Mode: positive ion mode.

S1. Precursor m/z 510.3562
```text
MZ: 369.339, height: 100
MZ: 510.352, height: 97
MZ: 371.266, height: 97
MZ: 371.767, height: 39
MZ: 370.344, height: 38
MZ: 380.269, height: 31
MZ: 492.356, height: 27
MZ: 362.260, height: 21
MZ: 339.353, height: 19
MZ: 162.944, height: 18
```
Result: lysophosphatidylethanolamine; LPE 20:0; C25H52NO7P; [M+H]+. Observed at 541 s.

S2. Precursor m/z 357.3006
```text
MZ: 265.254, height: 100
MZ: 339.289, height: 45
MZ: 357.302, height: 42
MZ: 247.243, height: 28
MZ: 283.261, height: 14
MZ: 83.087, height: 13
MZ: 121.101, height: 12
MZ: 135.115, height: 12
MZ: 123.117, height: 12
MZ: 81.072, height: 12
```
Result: C21H41O4+; most likely C21H40O4 as [M+H]+. No structure assigned. (p = 0.96). Observed at 572 s.
Fragment ions: 83.087 = C6H11+ | 121.101 = C9H13+ | 123.117 = C9H15+ | 247.243 = C18H31+ | 265.254 = C18H33O+ (loss of C3H8O3) | 339.289 = C21H39O3+ (loss of H2O) | 357.302 = C21H41O4+ precursor

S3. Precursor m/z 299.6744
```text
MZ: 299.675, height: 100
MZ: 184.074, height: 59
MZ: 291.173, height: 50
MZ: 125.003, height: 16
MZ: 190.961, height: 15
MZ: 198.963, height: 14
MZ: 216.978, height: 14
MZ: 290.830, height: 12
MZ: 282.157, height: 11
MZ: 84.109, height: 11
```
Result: No annotation. Observed at 491 s.

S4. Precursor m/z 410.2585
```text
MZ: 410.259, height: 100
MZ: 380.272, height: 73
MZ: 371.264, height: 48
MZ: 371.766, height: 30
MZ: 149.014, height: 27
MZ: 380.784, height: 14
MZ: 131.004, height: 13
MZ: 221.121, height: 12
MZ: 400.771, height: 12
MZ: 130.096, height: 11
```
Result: Unknown. Observed at 522 s.

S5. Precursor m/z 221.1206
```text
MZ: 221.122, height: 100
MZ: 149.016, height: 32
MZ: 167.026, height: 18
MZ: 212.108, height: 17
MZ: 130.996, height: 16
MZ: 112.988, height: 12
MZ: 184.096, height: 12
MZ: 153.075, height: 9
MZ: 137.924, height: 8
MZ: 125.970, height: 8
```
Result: No annotation. Observed at 521 s.

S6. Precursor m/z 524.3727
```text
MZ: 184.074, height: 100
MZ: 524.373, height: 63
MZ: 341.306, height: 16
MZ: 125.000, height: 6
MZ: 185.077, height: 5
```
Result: The ion is C26H55NO7P+. (p = 1.00). Observed at 478 s.
Fragment ions: 125.000 = C2H6O4P+ | 184.074 = C5H15NO4P+ | 341.306 = C21H41O3+ | 524.373 = C26H55NO7P+ precursor

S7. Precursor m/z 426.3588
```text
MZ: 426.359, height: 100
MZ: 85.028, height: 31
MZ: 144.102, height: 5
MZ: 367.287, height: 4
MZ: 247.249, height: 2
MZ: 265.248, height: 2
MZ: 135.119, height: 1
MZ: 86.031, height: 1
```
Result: acylcarnitine; CAR 18:1; C25H47NO4; [M+H]+. The chain is known only by its carbons and double bonds. Observed at 473 s.
Fragment ions: 85.028 = C4H5O2+ | 144.102 = C7H14NO2+ | 426.359 = C25H48NO4+ precursor

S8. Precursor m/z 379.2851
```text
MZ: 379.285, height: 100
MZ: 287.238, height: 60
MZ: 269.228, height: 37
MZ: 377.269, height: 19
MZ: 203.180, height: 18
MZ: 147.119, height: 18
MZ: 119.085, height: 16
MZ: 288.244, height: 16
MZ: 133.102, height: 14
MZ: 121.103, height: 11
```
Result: The ion is C23H39O4+. (p = 1.00). Observed at 528 s.
Fragment ions: 119.085 = C9H11+ | 133.102 = C10H13+ | 203.180 = C15H23+ | 269.228 = C20H29+ | 287.238 = C20H31O+ (loss of C3H8O3) | 379.285 = C23H39O4+ precursor

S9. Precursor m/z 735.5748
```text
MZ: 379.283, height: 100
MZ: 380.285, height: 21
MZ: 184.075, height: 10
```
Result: The ion is C42H80NaO8+. (p = 0.95). Observed at 571 s.

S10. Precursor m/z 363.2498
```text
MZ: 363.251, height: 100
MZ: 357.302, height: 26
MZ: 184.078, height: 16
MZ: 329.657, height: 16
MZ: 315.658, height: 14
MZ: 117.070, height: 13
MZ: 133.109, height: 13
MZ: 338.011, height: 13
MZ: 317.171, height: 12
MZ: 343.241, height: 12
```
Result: Unknown. Observed at 517 s.

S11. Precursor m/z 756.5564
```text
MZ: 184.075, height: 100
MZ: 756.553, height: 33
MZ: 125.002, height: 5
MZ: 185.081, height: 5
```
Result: phosphatidylcholine; PC 34:3; C42H78NO8P; [M+H]+. Observed at 577 s.
Fragment ions: 184.075 = C5H15NO4P+ | 185.081 = C9H13O4+ | 756.553 = C42H79NO8P+ precursor

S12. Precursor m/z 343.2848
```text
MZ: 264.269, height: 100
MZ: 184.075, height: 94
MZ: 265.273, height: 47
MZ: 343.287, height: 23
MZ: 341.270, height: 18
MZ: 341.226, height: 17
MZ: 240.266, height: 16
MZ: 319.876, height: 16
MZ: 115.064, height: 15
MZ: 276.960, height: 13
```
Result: Unassigned. Observed at 506 s.

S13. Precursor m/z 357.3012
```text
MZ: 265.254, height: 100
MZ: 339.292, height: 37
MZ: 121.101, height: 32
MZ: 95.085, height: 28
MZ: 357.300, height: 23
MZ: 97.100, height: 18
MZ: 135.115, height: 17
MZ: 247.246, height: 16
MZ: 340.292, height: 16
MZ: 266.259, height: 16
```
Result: C21H41O4+; most likely C21H40O4 as [M+H]+. No structure assigned. Likely class: Glycerolipids. (p = 0.94). Observed at 571 s.
Fragment ions: 95.085 = C7H11+ | 121.101 = C9H13+ | 265.254 = C18H33O+ (loss of C3H8O3) | 339.292 = C21H39O3+ (loss of H2O) | 357.300 = C21H41O4+ precursor

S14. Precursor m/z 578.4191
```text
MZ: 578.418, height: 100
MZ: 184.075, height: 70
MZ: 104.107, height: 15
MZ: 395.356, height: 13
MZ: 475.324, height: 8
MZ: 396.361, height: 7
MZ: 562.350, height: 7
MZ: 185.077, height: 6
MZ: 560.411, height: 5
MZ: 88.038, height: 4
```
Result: Fragments are those of a lysophosphatidylcholine. Mass fits LPC 22:1, C30H60NO7P, as [M+H]+. Observed at 558 s.
Fragment ions: 104.107 = C5H14NO+ | 184.075 = C5H15NO4P+ | 395.356 = C28H45N+• | 560.411 = C30H59NO6P+ (loss of H2O) | 578.418 = C30H61NO7P+ precursor

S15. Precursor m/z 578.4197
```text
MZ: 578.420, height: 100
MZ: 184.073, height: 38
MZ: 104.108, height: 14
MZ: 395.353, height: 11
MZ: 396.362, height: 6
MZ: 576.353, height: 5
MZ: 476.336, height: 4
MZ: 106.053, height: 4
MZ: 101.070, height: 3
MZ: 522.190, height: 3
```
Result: Level 3: LPC 22:1 | C30H60NO7P | [M+H]+. The chain is known only by its carbons and double bonds. Observed at 564 s.
Fragment ions: 184.073 = C5H15NO4P+ | 395.353 = C25H47O3+ | 396.362 = C28H46N+ | 578.420 = C30H61NO7P+ precursor

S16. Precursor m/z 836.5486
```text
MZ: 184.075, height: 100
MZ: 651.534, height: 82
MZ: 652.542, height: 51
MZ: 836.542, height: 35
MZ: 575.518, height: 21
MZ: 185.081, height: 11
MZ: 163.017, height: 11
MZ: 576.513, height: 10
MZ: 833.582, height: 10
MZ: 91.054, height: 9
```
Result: phosphatidylserine; PS 40:6; C46H78NO10P; [M+H]+. Observed at 593 s.
Fragment ions: 91.054 = C7H7+ | 652.542 = C39H75NO4P+ | 836.542 = C46H79NO10P+ precursor

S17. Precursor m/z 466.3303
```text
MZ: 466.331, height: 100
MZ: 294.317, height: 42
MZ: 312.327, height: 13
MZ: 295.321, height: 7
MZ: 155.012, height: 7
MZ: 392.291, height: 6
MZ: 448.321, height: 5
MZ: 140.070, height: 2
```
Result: C23H49NO6P+; most likely C23H48NO6P as [M+H]+. No structure assigned. Likely class: Glycerophospholipids. (p = 0.94). Observed at 501 s.
Ranked candidates for C23H48NO6P [M+H]+: CCCCCCCCC=CCCCCCCCCNCCOP(=O)(O)OCC(O)CO (in silico): 0.09 | other: 0.91
Fragment ions: 294.317 = C20H40N+ | 312.327 = C20H42NO+ | 392.291 = C20H43NO4P+ (loss of C3H6O2) | 448.321 = C23H47NO5P+ (loss of H2O) | 466.331 = C23H49NO6P+ precursor

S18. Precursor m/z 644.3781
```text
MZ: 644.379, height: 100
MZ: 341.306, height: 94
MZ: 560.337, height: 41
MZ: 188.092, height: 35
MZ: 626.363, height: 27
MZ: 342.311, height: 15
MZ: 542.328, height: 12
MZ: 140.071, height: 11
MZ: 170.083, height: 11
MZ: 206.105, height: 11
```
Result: C29H59NO12P+; most likely C29H58NO12P as [M+H]+. No structure assigned. (p = 0.92). Observed at 469 s.
Ranked candidates for C29H58NO12P [M+H]+: CCCCCCCCCCCCCCCCCC(=O)OCC(O)COP(=O)(O)OCCNCC1(O)OCC(O)C(O)C1O: 0.18 | CCCCCCCCCCCCCCCCCC(=O)OC(CO)COP(=O)(O)OCCNCC1(O)OCC(O)C(O)C1O: 0.17 | other: 0.65
Fragment ions: 140.071 = C7H10NO2+ | 188.092 = C8H14NO4+ | 341.306 = C21H41O3+ | 560.337 = C28H51NO8P+ (loss of CH8O4) | 644.379 = C29H59NO12P+ precursor

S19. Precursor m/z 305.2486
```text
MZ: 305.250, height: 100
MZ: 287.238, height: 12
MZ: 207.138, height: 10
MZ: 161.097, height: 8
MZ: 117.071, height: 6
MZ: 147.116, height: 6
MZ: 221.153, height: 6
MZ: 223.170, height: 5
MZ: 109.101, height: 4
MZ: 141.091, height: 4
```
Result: The ion is C20H33O2+. (p = 1.00). Observed at 568 s.
Fragment ions: 109.101 = C8H13+ | 117.071 = C9H9+ | 141.091 = C8H13O2+ | 147.116 = C11H15+ | 161.097 = C11H13O+ | 207.138 = C13H19O2+ (loss of C7H14) | 221.153 = C14H21O2+ (loss of C6H12) | 223.170 = C14H23O2+ (loss of C6H10) | 287.238 = C20H31O+ (loss of H2O) | 305.250 = C20H33O2+ precursor

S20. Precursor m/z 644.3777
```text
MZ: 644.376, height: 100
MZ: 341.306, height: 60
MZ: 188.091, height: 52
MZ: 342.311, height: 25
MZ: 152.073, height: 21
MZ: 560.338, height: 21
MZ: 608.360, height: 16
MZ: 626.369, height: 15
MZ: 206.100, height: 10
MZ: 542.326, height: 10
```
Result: C29H59NO12P+; most likely C29H58NO12P as [M+H]+. No structure assigned. (p = 0.92). Observed at 465 s.
Ranked candidates for C29H58NO12P [M+H]+: CCCCCCCCCCCCCCCCCC(=O)OCC(O)COP(=O)(O)OCCNCC1(O)OCC(O)C(O)C1O: 0.18 | CCCCCCCCCCCCCCCCCC(=O)OC(CO)COP(=O)(O)OCCNCC1(O)OCC(O)C(O)C1O: 0.17 | other: 0.65
Fragment ions: 188.091 = C8H14NO4+ | 341.306 = C21H41O3+ | 542.326 = C28H49NO7P+ | 560.338 = C28H51NO8P+ (loss of CH8O4) | 626.369 = C29H57NO11P+ (loss of H2O) | 644.376 = C29H59NO12P+ precursor

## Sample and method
Sample origin: Mus musculus
Acquired on: Bruker impact HD (Q-TOF)
Preparation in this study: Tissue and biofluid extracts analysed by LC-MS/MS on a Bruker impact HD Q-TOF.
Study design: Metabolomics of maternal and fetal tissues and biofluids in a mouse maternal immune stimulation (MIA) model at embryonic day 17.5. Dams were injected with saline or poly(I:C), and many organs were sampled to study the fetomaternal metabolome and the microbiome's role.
Run details: time: embryonic day 17.5; treatment: saline (vehicle control); material: fetal intestine
Data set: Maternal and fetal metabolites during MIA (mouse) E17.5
